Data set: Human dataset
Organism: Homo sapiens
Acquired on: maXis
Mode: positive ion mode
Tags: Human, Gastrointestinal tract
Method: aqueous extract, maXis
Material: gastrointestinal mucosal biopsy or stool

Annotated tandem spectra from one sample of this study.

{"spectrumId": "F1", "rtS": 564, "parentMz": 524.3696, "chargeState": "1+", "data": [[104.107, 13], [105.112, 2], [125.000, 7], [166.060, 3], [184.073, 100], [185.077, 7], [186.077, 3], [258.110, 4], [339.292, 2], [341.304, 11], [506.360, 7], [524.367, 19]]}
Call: Fragments are those of a lysophosphatidylcholine. Mass fits LPC 18:0, C26H54NO7P, as [M+H]+.
Peak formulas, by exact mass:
524.367 precursor
506.360 C26H53NO6P+ loss of H2O
341.304 C21H41O3+
184.073 C5H15NO4P+
125.000 C2H6O4P+
104.107 C5H14NO+

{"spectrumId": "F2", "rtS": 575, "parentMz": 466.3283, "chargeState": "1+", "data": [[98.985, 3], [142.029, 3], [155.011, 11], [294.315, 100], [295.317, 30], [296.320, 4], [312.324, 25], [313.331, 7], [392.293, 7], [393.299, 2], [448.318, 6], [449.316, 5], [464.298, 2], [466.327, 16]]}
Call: C23H49NO6P+; most likely C23H48NO6P as [M+H]+. No structure assigned.
Peak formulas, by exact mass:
466.327 precursor
448.318 C23H47NO5P+ loss of H2O
392.293 C20H43NO4P+ loss of C3H6O2
312.324 C20H42NO+
294.315 C20H40N+
155.011 C3H8O5P+
Chance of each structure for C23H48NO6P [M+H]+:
CCCCCCCCC=CCCCCCCCCNCCOP(=O)(O)OCC(O)CO (in silico) (0.09)
not listed (0.91)

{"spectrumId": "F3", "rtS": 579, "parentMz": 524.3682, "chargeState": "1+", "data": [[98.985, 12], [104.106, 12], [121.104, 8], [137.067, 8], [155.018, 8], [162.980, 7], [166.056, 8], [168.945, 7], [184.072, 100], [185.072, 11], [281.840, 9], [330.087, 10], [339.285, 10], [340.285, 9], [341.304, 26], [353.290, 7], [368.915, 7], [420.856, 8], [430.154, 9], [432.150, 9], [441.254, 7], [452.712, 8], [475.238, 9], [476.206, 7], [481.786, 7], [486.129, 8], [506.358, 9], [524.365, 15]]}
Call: Fragments are those of a lysophosphatidylcholine. Mass fits LPC 18:0, C26H54NO7P, as [M+H]+. Branching and the place of the chain on the backbone are not determined.
Peak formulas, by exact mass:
524.365 precursor
506.358 C26H53NO6P+ loss of H2O
341.304 C21H41O3+
340.285 C20H38NO3+
184.072 C5H15NO4P+
162.980 C4H4O5P+
104.106 C5H14NO+
98.985 H4O4P+

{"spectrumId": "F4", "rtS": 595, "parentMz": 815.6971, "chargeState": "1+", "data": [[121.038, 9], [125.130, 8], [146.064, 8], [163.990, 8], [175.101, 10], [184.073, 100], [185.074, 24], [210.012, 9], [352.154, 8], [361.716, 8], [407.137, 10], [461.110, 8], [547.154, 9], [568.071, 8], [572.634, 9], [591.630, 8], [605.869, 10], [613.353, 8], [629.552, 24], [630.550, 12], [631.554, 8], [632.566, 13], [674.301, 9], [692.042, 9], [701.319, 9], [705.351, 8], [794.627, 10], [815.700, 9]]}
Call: Lipid: SM 42:1;O2 (C47H95N2O6P, [M+H]+).
Peak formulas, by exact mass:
815.700 precursor
631.554 C36H76N2O4P+
184.073 C5H15NO4P+
121.038 C6H5N2O+

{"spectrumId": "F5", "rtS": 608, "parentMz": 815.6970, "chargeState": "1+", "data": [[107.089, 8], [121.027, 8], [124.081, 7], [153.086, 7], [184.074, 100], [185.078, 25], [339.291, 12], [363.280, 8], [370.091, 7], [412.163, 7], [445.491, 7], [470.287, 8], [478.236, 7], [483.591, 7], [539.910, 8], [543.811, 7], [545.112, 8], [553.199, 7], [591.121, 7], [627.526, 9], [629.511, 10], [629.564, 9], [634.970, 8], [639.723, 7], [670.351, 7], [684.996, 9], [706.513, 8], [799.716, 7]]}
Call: Fragments are those of a sphingomyelin. Mass fits SM 42:1;O2, C47H95N2O6P, as [M+H]+. Only the total of carbons and double bonds is known.
Peak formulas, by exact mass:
629.564 C38H78O4P+
184.074 C5H15NO4P+
121.027 C7H5O2+

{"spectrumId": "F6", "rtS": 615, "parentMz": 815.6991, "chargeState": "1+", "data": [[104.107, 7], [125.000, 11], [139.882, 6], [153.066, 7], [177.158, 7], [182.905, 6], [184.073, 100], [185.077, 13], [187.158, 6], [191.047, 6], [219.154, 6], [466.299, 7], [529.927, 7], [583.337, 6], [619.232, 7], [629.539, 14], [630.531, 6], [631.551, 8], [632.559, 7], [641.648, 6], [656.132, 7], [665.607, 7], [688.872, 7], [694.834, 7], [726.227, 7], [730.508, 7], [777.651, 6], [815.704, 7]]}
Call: [M+H]+ of SM 42:1;O2, C47H95N2O6P (rule-based lipid annotation).
Peak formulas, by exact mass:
815.704 precursor
631.551 C36H76N2O4P+
629.539 C36H74N2O4P+
191.047 C7H12O4P+
184.073 C5H15NO4P+
177.158 C8H21N2O2+
125.000 C2H6O4P+
104.107 C5H14NO+

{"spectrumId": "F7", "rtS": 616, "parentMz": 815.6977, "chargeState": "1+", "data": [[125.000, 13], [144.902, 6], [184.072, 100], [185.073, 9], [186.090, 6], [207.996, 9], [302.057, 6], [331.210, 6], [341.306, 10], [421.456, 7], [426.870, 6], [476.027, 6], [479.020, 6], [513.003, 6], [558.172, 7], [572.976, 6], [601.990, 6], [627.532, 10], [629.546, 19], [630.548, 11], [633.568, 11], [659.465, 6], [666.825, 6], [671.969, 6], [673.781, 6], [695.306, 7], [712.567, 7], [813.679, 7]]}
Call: SM 42:1;O2, C47H95N2O6P, [M+H]+; sphingomyelin by its class-specific fragments.
Peak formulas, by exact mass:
633.568 C36H78N2O4P+
184.072 C5H15NO4P+
125.000 C2H6O4P+

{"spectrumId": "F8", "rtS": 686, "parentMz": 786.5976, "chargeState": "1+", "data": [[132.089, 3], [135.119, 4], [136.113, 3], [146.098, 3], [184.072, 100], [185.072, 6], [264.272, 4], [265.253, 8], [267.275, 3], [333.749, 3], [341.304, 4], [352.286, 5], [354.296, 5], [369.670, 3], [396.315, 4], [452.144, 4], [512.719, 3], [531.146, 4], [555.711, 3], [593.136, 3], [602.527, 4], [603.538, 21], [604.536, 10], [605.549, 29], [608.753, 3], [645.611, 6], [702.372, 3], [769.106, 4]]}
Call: Fragments are those of a phosphatidylcholine. Mass fits PC 36:2, C44H84NO8P, as [M+H]+.
Peak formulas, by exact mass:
605.549 C39H73O4+
354.296 C21H40NO3+
352.286 C21H38NO3+
265.253 C18H33O+
184.072 C5H15NO4P+

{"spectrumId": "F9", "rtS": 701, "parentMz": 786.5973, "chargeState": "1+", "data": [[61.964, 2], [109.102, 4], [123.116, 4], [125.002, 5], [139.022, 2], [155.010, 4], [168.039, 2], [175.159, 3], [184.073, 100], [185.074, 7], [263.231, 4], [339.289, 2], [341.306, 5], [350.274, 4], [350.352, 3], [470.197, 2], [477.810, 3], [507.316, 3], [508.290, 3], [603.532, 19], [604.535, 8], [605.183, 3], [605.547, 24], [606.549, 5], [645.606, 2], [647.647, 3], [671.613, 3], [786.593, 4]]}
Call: PC 36:2, C44H84NO8P, [M+H]+; phosphatidylcholine by its class-specific fragments.
Peak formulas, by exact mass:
786.593 precursor
605.547 C39H73O4+
603.532 C39H71O4+
341.306 C21H41O3+
184.073 C5H15NO4P+

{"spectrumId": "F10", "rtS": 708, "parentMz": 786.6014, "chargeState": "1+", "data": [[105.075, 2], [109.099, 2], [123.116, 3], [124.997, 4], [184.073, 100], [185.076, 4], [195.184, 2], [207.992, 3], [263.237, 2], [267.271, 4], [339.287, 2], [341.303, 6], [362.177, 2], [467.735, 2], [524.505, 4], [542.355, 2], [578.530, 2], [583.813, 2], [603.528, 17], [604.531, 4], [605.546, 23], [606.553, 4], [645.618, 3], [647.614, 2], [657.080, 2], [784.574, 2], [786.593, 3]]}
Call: Lipid: PC 36:2 (C44H84NO8P, [M+H]+).
Peak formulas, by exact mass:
786.593 precursor
606.553 C35H77NO4P+
605.546 C39H73O4+
341.303 C21H41O3+
184.073 C5H15NO4P+

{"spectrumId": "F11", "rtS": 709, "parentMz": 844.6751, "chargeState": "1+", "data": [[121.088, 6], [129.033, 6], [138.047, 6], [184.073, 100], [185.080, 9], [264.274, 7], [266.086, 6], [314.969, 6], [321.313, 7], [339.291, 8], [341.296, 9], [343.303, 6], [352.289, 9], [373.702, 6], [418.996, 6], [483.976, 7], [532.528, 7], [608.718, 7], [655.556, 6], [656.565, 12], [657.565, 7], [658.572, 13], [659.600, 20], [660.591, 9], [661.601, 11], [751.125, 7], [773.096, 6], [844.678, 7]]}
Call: Level 3: PC 40:1 | C48H94NO8P | [M+H]+.
Peak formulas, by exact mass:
844.678 precursor
660.591 C42H78NO4+
659.600 C43H79O4+
321.313 C22H41O+
185.080 C9H13O4+
184.073 C5H15NO4P+
129.033 C9H5O+

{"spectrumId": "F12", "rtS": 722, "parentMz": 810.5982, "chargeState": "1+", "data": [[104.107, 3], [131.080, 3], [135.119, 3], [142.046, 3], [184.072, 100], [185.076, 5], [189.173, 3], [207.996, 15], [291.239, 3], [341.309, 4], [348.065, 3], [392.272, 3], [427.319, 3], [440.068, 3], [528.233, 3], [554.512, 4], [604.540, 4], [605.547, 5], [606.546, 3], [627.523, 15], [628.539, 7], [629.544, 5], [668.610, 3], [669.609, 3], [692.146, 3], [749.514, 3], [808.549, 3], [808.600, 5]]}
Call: Fragments are those of a phosphatidylcholine. Mass fits PC 38:4, C46H84NO8P, as [M+H]+.
Peak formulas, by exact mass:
605.547 C39H73O4+
604.540 C35H75NO4P+
554.512 C34H68NO4+
184.072 C5H15NO4P+

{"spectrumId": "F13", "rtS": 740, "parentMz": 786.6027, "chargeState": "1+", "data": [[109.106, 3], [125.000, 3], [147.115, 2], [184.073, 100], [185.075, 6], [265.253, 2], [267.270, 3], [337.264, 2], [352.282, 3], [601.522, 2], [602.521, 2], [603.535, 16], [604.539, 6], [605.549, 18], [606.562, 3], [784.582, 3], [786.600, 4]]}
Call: PC 36:2, C44H84NO8P, [M+H]+; phosphatidylcholine by its class-specific fragments.
Peak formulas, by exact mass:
786.600 precursor
605.549 C39H73O4+
603.535 C39H71O4+
184.073 C5H15NO4P+

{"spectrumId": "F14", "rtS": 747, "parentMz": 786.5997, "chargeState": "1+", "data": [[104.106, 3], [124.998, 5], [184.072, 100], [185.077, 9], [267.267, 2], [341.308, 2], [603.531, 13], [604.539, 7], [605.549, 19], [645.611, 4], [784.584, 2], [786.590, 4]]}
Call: [M+H]+ of PC 36:2, C44H84NO8P (rule-based lipid annotation).
Peak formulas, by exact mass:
605.549 C39H73O4+
603.531 C39H71O4+
184.072 C5H15NO4P+

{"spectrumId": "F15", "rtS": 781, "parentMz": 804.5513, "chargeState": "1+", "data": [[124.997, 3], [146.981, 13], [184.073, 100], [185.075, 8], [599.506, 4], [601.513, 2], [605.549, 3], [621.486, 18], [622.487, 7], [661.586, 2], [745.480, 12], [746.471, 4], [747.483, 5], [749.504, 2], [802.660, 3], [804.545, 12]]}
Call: Lipid PC 38:7 (C46H78NO8P, [M+H]+); chains and positions are not fixed.
Peak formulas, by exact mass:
804.545 precursor
745.480 C43H70O8P+ loss of C3H9N
184.073 C5H15NO4P+

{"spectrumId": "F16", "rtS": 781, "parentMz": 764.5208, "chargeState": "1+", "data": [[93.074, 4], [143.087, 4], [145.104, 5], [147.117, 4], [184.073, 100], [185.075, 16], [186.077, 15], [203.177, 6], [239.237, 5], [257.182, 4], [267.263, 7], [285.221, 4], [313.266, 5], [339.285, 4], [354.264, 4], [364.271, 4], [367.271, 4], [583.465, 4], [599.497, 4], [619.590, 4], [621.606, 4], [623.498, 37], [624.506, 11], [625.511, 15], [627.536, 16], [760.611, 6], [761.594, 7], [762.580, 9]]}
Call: Composition C43H75NO8P+; not identified further.
Peak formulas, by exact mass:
627.536 C41H71O4+
624.506 C37H71NO4P+
239.237 C16H31O+
203.177 C15H23+
184.073 C5H15NO4P+
147.117 C11H15+

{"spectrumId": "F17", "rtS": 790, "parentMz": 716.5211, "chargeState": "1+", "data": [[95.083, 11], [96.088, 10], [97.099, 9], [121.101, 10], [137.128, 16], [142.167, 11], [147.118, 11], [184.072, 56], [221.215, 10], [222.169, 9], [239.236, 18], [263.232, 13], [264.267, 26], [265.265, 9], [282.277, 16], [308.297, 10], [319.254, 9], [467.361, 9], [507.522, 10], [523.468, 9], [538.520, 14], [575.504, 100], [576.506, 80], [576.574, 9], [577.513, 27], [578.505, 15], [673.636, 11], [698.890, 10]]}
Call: Composition C39H75NO8P+; not identified further. Likely class: Glycerophospholipids.
Peak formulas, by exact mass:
576.574 C38H74NO2+
576.506 C33H71NO4P+
575.504 C37H67O4+
538.520 C34H68NO3+
523.468 C33H63O4+
467.361 C28H52O3P+
282.277 C18H36NO+
264.267 C18H34N+
239.236 C16H31O+
222.169 C10H24NO4+
184.072 C5H15NO4P+
121.101 C9H13+

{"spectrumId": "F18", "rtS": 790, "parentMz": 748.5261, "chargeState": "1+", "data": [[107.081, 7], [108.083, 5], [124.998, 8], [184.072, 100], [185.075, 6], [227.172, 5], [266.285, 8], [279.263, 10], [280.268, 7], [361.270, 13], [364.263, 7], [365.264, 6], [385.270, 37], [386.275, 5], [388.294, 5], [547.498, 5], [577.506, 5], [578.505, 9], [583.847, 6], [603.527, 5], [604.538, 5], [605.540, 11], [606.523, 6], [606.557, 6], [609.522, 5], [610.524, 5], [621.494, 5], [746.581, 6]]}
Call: Best ion formula, uncertain: C43H75NO7P+.
Peak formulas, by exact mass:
609.522 C41H69O3+
606.557 C42H72NO+
388.294 C21H43NO3P+
361.270 C23H37O3+
266.285 C18H36N+
184.072 C5H15NO4P+

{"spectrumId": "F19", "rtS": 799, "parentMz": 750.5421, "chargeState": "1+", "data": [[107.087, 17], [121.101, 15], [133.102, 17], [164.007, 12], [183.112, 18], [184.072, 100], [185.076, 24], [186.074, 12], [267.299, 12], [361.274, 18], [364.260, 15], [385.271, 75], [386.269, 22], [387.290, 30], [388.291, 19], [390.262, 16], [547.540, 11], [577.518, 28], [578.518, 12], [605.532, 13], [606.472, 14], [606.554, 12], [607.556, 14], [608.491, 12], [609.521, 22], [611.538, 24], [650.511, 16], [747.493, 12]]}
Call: Best ion formula, uncertain: C43H77NO7P+. Likely class: Glycerophospholipids.
Peak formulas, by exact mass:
611.538 C41H71O3+
577.518 C37H69O4+
547.540 C37H71O2+
390.262 C23H36NO4+
387.290 C25H39O3+
386.269 C24H36NO3+
361.274 C23H37O3+
184.072 C5H15NO4P+
121.101 C9H13+

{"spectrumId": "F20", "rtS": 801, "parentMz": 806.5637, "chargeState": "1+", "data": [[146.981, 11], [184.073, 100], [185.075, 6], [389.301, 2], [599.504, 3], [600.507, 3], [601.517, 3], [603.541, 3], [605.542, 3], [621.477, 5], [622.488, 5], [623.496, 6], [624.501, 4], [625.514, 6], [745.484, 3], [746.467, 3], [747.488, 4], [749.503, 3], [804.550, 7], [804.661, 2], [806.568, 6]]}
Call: C46H81NO8P+; most likely C46H80NO8P as [M+H]+. No structure assigned.
Peak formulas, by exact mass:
806.568 precursor
747.488 C43H72O8P+ loss of C3H9N
184.073 C5H15NO4P+

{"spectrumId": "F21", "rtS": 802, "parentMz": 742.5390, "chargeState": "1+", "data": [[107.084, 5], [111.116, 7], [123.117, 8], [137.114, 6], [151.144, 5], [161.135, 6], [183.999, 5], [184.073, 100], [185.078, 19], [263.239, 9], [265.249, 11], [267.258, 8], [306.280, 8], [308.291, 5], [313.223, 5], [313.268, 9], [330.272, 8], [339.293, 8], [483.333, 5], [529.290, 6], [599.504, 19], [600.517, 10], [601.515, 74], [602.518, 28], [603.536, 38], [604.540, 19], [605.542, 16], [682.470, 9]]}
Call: Composition C41H77NO8P+; not identified further.
Peak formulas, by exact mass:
603.536 C39H71O4+
601.515 C39H69O4+
599.504 C39H67O4+
529.290 C27H46O8P+
306.280 C20H36NO+
184.073 C5H15NO4P+
183.999 C3H7NO6P+
123.117 C9H15+
111.116 C8H15+

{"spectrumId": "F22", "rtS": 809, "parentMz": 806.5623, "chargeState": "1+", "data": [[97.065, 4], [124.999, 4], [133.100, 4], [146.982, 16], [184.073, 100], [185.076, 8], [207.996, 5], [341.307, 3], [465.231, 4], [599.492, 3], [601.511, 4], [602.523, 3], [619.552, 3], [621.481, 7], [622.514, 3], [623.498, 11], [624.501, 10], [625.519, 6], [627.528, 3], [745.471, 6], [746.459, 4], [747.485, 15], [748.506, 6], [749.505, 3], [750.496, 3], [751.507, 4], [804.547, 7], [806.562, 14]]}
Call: C46H81NO8P+; most likely C46H80NO8P as [M+H]+. No structure assigned.
Peak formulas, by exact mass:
806.562 precursor
184.073 C5H15NO4P+
124.999 C2H6O4P+
97.065 C6H9O+
